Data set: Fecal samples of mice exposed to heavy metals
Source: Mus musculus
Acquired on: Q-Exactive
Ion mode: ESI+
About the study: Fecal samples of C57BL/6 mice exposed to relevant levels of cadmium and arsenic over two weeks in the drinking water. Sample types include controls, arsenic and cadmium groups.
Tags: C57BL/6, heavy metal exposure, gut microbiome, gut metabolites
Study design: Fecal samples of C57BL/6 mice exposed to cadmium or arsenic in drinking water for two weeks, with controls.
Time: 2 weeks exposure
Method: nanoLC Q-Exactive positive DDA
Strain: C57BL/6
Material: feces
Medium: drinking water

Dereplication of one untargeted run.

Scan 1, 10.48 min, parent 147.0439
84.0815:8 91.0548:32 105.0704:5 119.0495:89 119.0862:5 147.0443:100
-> Composition C9H7O2+; not identified further. Possibly formed in the source. Estimated probability 1.00.
Fragment ions: 91.0548: C7H7+ | 119.0495: C8H7O+ | 147.0443: C9H7O2+ precursor

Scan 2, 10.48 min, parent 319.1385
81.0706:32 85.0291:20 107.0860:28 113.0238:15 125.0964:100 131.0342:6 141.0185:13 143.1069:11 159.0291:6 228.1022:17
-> Composition C14H23O8+; not identified further. Estimated probability 0.99.
Fragment ions: 81.0706: C6H9+ | 85.0291: C4H5O2+ | 107.0860: C8H11+ | 113.0238: C5H5O3+ | 125.0964: C8H13O+ | 131.0342: C5H7O4+ | 141.0185: C6H5O4+ | 143.1069: C8H15O2+ | 159.0291: C6H7O5+

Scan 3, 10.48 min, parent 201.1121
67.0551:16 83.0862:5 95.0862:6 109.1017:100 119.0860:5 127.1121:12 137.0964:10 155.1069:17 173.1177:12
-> Composition C10H17O4+; not identified further. Possibly formed in the source. Estimated probability 1.00.
Fragment ions: 67.0551: C5H7+ | 83.0862: C6H11+ | 95.0862: C7H11+ | 109.1017: C8H13+ | 119.0860: C9H11+ | 127.1121: C8H15O+ | 137.0964: C9H13O+ | 155.1069: C9H15O2+ | 173.1177: C9H17O3+

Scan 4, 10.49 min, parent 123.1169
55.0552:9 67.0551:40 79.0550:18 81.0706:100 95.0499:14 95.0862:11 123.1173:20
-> Composition C9H15+; not identified further. Estimated probability 1.00.
Fragment ions: 55.0552: C4H7+ | 67.0551: C5H7+ | 79.0550: C6H7+ | 81.0706: C6H9+ | 95.0862: C7H11+ | 123.1173: C9H15+ precursor

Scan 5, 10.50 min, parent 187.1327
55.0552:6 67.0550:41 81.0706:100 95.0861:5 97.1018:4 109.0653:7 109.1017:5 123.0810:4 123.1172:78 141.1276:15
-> Level 3: related to the [M+H]+ ion of 3-hydroxy-8-undecenoic acid, CCC=CCCCCC(O)CC(=O)O, with -CH2 (-14.0157 Da). 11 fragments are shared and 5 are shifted. Formula C10H18O3, [M+H]+. Likely change: one CH2 fewer (demethylated form or lower homolog). The formula is firmer than the structure.
Fragment ions: 55.0552: C4H7+ | 67.0550: C5H7+ | 81.0706: C6H9+ | 95.0861: C7H11+ | 97.1018: C7H13+ | 109.0653: C7H9O+ | 109.1017: C8H13+ | 123.0810: C8H11O+ | 123.1172: C9H15+ | 141.1276: C9H17O+

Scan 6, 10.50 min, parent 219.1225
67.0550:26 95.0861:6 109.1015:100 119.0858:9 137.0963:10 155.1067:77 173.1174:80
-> Likely formula C10H18O5 ([M+H]+, ion C10H19O5+). Estimated probability 1.00.
Fragment ions: 67.0550: C5H7+ | 95.0861: C7H11+ | 109.1015: C8H13+ | 119.0858: C9H11+ | 137.0963: C9H13O+ | 155.1067: C9H15O2+ | 173.1174: C9H17O3+
Chance of each structure for C10H18O5 [M+H]+: 44% 2-Hydroxydecanedioic acid, O=C(O)CCCCCCCC(O)C(=O)O | 56% not listed

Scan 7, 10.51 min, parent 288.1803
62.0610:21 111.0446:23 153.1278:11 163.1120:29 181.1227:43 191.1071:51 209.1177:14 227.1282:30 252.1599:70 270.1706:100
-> Likely formula C14H25NO5 ([M+H]+, ion C14H26NO5+). Estimated probability 0.96.
Fragment ions: 62.0610: C2H8NO+ | 111.0446: C6H7O2+ | 153.1278: C10H17O+ | 163.1120: C11H15O+ | 181.1227: C11H17O2+ | 191.1071: C12H15O2+ | 209.1177: C12H17O3+ | 227.1282: C12H19O4+ | 252.1599: C14H22NO3+ | 270.1706: C14H24NO4+
Chance of each structure for C14H25NO5 [M+H]+: 31% O=C(O)CCCCCCCC(=O)CCC(=O)NCCO | 69% not listed

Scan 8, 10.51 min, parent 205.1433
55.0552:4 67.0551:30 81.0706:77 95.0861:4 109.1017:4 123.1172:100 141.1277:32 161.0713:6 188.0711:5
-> Likely formula C10H20O4 ([M+H]+, ion C10H21O4+). Estimated probability 0.99.
Fragment ions: 55.0552: C4H7+ | 67.0551: C5H7+ | 81.0706: C6H9+ | 95.0861: C7H11+ | 109.1017: C8H13+ | 123.1172: C9H15+ | 141.1277: C9H17O+
Chance of each structure for C10H20O4 [M+H]+: 16% 2,10-dihydroxydecanoic acid, O=C(O)C(O)CCCCCCCCO | 84% not listed

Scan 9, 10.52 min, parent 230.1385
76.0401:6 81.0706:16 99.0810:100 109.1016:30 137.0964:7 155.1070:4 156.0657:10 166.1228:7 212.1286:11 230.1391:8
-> Composition C11H20NO4+; not identified further. Class: Carboxylic acids and derivatives. Estimated probability 1.00.
Fragment ions: 76.0401: C2H6NO2+ | 81.0706: C6H9+ | 99.0810: C6H11O+ | 109.1016: C8H13+ | 137.0964: C9H13O+ | 155.1070: C9H15O2+ | 156.0657: C7H10NO3+ | 166.1228: C10H16NO+ | 212.1286: C11H18NO3+ | 230.1391: C11H20NO4+ precursor

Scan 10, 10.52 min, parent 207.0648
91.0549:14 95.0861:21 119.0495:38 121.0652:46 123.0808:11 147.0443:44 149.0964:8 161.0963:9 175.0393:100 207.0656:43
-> Composition C11H11O4+; not identified further. Class: Cinnamic acids and derivatives. Estimated probability 1.00.
Fragment ions: 91.0549: C7H7+ | 119.0495: C8H7O+ | 121.0652: C8H9O+ | 123.0808: C8H11O+ | 147.0443: C9H7O2+ | 175.0393: C10H7O3+ | 207.0656: C11H11O4+ precursor

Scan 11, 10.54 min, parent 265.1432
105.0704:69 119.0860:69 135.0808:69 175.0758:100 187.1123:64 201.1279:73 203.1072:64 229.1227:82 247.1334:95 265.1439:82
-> Composition C15H21O4+; not identified further. Estimated probability 1.00.
Fragment ions: 105.0704: C8H9+ | 119.0860: C9H11+ | 135.0808: C9H11O+ | 175.0758: C11H11O2+ | 187.1123: C13H15O+ | 201.1279: C14H17O+ | 203.1072: C13H15O2+ | 229.1227: C15H17O2+ | 247.1334: C15H19O3+ | 265.1439: C15H21O4+ precursor
Chance of each structure for C15H20O4 [M+H]+: 18% Burrodin, C=C1C(=O)OC2CC(C)C3C(O)CC(=O)C3(C)CC12 | 82% not listed

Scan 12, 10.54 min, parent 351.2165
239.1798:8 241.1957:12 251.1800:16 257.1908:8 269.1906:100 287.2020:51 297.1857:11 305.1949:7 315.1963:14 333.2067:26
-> Composition C20H31O5+; not identified further. Class: Prenol lipids. Estimated probability 1.00.
Fragment ions: 239.1798: C18H23+ | 241.1957: C18H25+ | 251.1800: C19H23+ | 257.1908: C18H25O+ | 269.1906: C19H25O+ | 287.2020: C19H27O2+ | 297.1857: C20H25O2+ | 315.1963: C20H27O3+ | 333.2067: C20H29O4+
